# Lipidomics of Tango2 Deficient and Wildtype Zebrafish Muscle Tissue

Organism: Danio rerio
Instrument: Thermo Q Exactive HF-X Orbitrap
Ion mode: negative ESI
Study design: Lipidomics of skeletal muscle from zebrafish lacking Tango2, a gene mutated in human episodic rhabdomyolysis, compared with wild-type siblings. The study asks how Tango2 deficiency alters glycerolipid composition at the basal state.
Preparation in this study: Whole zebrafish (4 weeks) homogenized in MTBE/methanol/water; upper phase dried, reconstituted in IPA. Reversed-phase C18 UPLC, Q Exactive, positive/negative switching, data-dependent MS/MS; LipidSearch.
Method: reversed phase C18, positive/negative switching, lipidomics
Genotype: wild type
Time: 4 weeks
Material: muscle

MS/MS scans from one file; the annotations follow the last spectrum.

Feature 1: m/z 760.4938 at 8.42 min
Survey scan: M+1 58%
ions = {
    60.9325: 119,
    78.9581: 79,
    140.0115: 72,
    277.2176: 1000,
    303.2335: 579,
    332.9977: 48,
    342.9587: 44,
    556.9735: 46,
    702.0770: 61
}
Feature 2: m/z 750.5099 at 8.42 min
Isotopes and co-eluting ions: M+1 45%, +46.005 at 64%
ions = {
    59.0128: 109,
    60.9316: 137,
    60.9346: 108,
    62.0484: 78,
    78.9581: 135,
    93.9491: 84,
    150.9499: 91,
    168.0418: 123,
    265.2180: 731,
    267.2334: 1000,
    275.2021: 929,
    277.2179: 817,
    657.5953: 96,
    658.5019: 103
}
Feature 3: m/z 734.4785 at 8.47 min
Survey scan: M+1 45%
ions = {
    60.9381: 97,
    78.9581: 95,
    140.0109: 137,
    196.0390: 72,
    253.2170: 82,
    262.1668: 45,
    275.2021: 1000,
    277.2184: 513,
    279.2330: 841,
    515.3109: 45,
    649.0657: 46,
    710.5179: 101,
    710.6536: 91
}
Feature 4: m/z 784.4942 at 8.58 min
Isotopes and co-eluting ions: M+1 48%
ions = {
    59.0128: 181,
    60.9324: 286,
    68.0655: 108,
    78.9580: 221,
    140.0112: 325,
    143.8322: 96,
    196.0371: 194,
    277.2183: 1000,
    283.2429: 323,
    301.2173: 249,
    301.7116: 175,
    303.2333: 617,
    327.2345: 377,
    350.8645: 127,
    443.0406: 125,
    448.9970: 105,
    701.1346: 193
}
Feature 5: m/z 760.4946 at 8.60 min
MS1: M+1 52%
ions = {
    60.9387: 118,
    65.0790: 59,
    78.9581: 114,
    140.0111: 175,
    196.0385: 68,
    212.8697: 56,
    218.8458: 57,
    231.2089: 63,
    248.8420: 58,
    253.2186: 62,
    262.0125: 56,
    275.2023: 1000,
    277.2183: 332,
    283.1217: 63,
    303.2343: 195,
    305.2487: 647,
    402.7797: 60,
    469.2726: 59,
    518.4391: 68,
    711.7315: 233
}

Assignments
1 (760.4938): Fragments are those of a phosphatidylethanolamine. Mass fits PE 18:3_20:4, C43H72NO8P, as [M-H]-. Double-bond positions are not determined.
Assigned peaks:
  303.2335 C20H31O2-
  277.2176 C18H29O2-
  140.0115 C2H7NO4P-
2 (750.5099): Ion C42H73NO8P-, likely [M-H]- of C42H74NO8P; structure open. Likely class: Glycerophospholipids. Estimated probability 0.96.
Assigned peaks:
  658.5019 C40H69NO4P- (loss of C2H4O4)
  277.2179 C18H29O2-
  275.2021 C18H27O2-
  267.2334 C17H31O2-
  265.2180 C17H29O2-
3 (734.4785): phosphatidylethanolamine; PE 36:6; C41H70NO8P; [M-H]-.
Assigned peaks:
  279.2330 C18H31O2-
  277.2184 C18H29O2-
  275.2021 C18H27O2-
  262.1668 C12H24NO5-
  196.0390 C5H11NO5P-
4 (784.4942): PE 40:9, C45H72NO8P, [M-H]-; phosphatidylethanolamine by its class-specific fragments. Only the total of carbons and double bonds is known.
Assigned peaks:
  327.2345 C22H31O2-
  303.2333 C20H31O2-
  277.2183 C18H29O2-
  140.0112 C6H4O4-•
5 (760.4946): Lipid: PE 18:4_20:3 (C43H72NO8P, [M-H]-).
Assigned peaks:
  518.4391 C36H56NO-
  469.2726 C25H42O6P-
  305.2487 C20H33O2-
  303.2343 C20H31O2-
  277.2183 C18H29O2-
  275.2023 C18H27O2-
  262.0125 C8H9NO7P-
  253.2186 C16H29O2-
  196.0385 C5H11NO5P-
  140.0111 C6H4O4-•
